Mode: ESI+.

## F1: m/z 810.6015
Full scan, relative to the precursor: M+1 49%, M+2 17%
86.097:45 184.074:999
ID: Peaks explained: 184.074 C5H15NO4P+, 86.097 C5H12N+. Likely formula C46H84NO8P ([M+H]+, ion C46H85NO8P+). Likely class: Glycerophospholipids. Estimated probability 0.92. Eluted at 662 s. CE 27.5.

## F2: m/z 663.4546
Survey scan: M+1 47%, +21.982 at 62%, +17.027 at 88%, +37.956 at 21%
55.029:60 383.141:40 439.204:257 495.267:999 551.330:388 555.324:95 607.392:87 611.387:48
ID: Main product ions: 551.330 C34H48O4P+, 495.267 C30H40O4P+. Level 2: Tris(2,4-di-tert-butylphenyl)phosphate | C42H63O4P | [M+H]+ | CC(C)(C)c1ccc(OP(=O)(Oc2ccc(C(C)(C)C)cc2C(C)(C)C)Oc2ccc(C(C)(C)C)cc2C(C)(C)C)c(C(C)(C)C)c1. Class: Organic acids and derivatives > Organic phosphoric acids and derivatives. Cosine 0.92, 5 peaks. Eluted at 663 s. CE 27.5.

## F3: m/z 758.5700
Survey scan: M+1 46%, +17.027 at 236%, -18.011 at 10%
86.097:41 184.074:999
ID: Main product ions: 184.074 C5H15NO4P+, 86.097 C5H12N+. Lipid PC 34:2 (C42H80NO8P, [M+H]+); chains and positions are not fixed. Estimated probability 0.99. Eluted at 664 s. CE 27.5.

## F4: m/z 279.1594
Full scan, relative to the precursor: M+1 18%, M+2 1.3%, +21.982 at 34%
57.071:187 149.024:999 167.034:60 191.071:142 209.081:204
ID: Fragments: 209.081 C11H13O4+, 191.071 C11H11O3+, 149.024 C8H5O3+, 57.071 C4H9+. Likely formula C16H22O4 ([M+H]+, ion C16H23O4+). Likely class: Benzene and substituted derivatives. Estimated probability 0.95. Eluted at 666 s. CE 27.5.
Candidates for C16H22O4 [M+H]+, with the chance of each: 2-O-pentan-2-yl 1-O-propyl benzene-1,2-dicarboxylate, CCCOC(=O)c1ccccc1C(=O)OC(C)CCC 6% | Dibutyl phthalate, CCCCOC(=O)c1ccccc1C(=O)OCCCC 4% | Diisobutyl phthalate, CC(C)COC(=O)c1ccccc1C(=O)OCC(C)C 3% | something else 87%

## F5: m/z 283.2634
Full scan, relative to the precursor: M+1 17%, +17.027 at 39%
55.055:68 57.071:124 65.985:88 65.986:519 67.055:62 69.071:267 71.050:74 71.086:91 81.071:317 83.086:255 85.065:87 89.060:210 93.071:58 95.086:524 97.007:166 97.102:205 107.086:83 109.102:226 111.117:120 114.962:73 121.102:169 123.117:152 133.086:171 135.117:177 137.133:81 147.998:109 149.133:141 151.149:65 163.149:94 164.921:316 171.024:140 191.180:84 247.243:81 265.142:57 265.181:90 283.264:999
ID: Main product ions: 109.102 C8H13+, 97.102 C7H13+, 95.086 C7H11+, 83.086 C6H11+, 81.071 C6H9+, 69.071 C5H9+. Likely formula C18H34O2 ([M+H]+, ion C18H35O2+). Estimated probability 0.91. Eluted at 667 s. CE 27.5.

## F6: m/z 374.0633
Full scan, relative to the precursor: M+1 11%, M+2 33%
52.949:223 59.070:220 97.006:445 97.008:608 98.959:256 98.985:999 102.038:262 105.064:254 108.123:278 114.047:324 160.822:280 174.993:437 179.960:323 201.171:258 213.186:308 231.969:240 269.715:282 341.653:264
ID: Unassigned. Eluted at 667 s. CE 27.5.

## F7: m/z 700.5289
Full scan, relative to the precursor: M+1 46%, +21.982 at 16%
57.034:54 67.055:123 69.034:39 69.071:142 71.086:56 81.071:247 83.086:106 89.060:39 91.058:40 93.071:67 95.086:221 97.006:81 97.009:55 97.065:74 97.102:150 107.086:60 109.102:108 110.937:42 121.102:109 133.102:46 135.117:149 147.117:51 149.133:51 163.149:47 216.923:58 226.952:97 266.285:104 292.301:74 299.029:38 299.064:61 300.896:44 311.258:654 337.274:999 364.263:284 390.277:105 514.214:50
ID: Fragment formulas: 364.263 C18H39NO4P+, 337.274 C21H37O3+, 311.258 C19H35O3+, 97.102 C7H13+, 95.086 C7H11+, 81.071 C6H9+. Lipid PE O-34:3 (C39H74NO7P, [M+H]+); chains and positions are not fixed. Estimated probability 0.91. Eluted at 669 s. CE 27.5.

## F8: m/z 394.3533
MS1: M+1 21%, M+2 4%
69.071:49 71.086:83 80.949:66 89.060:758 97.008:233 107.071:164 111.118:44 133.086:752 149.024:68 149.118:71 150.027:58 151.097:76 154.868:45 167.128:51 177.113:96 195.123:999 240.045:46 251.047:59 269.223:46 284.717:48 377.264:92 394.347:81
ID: Fragments: 195.123 C8H19O5+, 107.071 C4H11O3+, 71.086 C5H11+. Likely formula C21H44O5 ([M+NH4]+, ion C21H48NO5+). Likely class: Organooxygen compounds. Estimated probability 0.95. Eluted at 669 s. CE 27.5.
Candidates for C21H44O5 [M+NH4]+, with the chance of each: 2-[2-[2-(2-tridecoxyethoxy)ethoxy]ethoxy]ethanol, CCCCCCCCCCCCCOCCOCCOCCOCCO 13% | 2-[2-[2-(2-tridecan-7-yloxyethoxy)ethoxy]ethoxy]ethanol, CCCCCCC(CCCCCC)OCCOCCOCCOCCO 6% | CCCCCCCCCCCC(C)OCCOCCOCCOCCO (in silico) 4% | something else 77%

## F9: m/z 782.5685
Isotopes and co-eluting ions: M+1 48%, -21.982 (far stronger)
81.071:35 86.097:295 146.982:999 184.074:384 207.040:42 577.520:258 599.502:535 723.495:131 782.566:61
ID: Fragment formulas: 599.502 C37H68NaO4+, 577.520 C37H69O4+, 146.982 C2H5NaO4P+, 86.097 C5H12N+. Lipid PC 34:1 (C42H82NO8P, [M+Na]+); chains and positions are not fixed. Estimated probability 0.94. Eluted at 670 s. CE 27.5.

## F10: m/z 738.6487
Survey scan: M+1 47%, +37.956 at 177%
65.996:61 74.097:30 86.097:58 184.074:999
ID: Not annotated. Eluted at 670 s. CE 27.5.

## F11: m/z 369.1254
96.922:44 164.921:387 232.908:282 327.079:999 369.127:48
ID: Likely formula C21H21O4P ([M+H]+, ion C21H22O4P+). Likely class: Organic phosphoric acids and derivatives. Estimated probability 0.97. Eluted at 670 s. CE 27.5.
Candidates for C21H21O4P [M+H]+, with the chance of each: 2-Isopropylphenyl diphenyl phosphate, CC(C)c1ccccc1OP(=O)(Oc1ccccc1)Oc1ccccc1 24% | diphenyl (4-propan-2-ylphenyl) phosphate, CC(C)c1ccc(OP(=O)(Oc2ccccc2)Oc2ccccc2)cc1 7% | something else 69%

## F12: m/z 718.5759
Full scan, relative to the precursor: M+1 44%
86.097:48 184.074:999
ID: Fragment formulas: 184.074 C5H15NO4P+, 86.097 C5H12N+. [M+H]+ of PC O-32:1, C40H80NO7P (rule-based lipid annotation). Eluted at 671 s. CE 27.5.

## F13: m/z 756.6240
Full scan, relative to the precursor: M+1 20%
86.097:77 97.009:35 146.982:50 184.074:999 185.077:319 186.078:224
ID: Unassigned. Eluted at 672 s. CE 27.5.

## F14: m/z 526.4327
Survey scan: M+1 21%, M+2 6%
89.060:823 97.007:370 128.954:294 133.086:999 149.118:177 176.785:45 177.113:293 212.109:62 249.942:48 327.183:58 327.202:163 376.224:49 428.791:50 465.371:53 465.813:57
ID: Fragment formulas: 327.202 C14H31O8+, 149.118 C7H17O3+. Likely formula C27H56O8 ([M+NH4]+, ion C27H60NO8+). Likely class: Organooxygen compounds. Estimated probability 0.91. Eluted at 672 s. CE 27.5.
Candidates for C27H56O8 [M+NH4]+, with the chance of each: CCCCCCCCCCCCCOCCOCCOCCOCCOCCOCCOCCO 27% | CC(C)CCCCCCCCCCOCCOCCOCCOCCOCCOCCOCCO 7% | CCCCCCCCCCCC(C)OCCOCCOCCOCCOCCOCCOCCO (in silico) 4% | something else 62%

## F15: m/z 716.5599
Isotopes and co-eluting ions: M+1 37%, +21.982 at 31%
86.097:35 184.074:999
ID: Likely formula C40H78NO7P ([M+H]+, ion C40H79NO7P+). Likely class: Glycerophospholipids. Estimated probability 0.95. Eluted at 672 s. CE 27.5.

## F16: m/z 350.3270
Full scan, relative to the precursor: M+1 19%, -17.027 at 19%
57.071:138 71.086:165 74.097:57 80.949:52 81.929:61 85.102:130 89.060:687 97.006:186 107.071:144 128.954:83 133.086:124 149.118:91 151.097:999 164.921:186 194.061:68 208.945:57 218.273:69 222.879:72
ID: Peaks explained: 151.097 C6H15O4+, 107.071 C4H11O3+, 71.086 C5H11+. Likely formula C19H40O4 ([M+NH4]+, ion C19H44NO4+). Likely class: Organooxygen compounds. Estimated probability 0.92. Eluted at 673 s. CE 27.5.
Candidates for C19H40O4 [M+NH4]+, with the chance of each: 2-[2-(2-tridecoxyethoxy)ethoxy]ethanol, CCCCCCCCCCCCCOCCOCCOCCO 49% | 2-[2-(2-tridecan-2-yloxyethoxy)ethoxy]ethanol, CCCCCCCCCCCC(C)OCCOCCOCCO 5% | something else 46%

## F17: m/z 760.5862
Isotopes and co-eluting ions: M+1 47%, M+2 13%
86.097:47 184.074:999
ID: Fragment formulas: 184.074 C5H15NO4P+, 86.097 C5H12N+. Likely formula C42H82NO8P ([M+H]+, ion C42H83NO8P+). Likely class: Glycerophospholipids. Estimated probability 0.94. Eluted at 673 s. CE 27.5.

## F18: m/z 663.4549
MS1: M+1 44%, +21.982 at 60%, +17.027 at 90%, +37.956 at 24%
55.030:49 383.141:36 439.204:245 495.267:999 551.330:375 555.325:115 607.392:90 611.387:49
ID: Assigned ions: 551.330 C34H48O4P+, 495.267 C30H40O4P+. [M+H]+ of Tris(2,4-di-tert-butylphenyl)phosphate (C42H63O4P); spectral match. CC(C)(C)c1ccc(OP(=O)(Oc2ccc(C(C)(C)C)cc2C(C)(C)C)Oc2ccc(C(C)(C)C)cc2C(C)(C)C)c(C(C)(C)C)c1. Class: Organic acids and derivatives / Organic phosphoric acids and derivatives. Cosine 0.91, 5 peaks. Eluted at 674 s. CE 27.5.

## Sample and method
Organism or sample type: Homo sapiens
Instrument: Thermo Q Exactive Orbitrap
Study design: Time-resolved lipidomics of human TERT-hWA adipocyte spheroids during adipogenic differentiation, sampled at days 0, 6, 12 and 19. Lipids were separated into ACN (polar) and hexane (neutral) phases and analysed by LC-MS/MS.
Treatment: adipogenic differentiation cocktail
Method: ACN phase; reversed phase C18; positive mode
Extract: ACN phase
Time: day 12
Material: Adipocyte spheroids
Strain: TERT-hWA
Data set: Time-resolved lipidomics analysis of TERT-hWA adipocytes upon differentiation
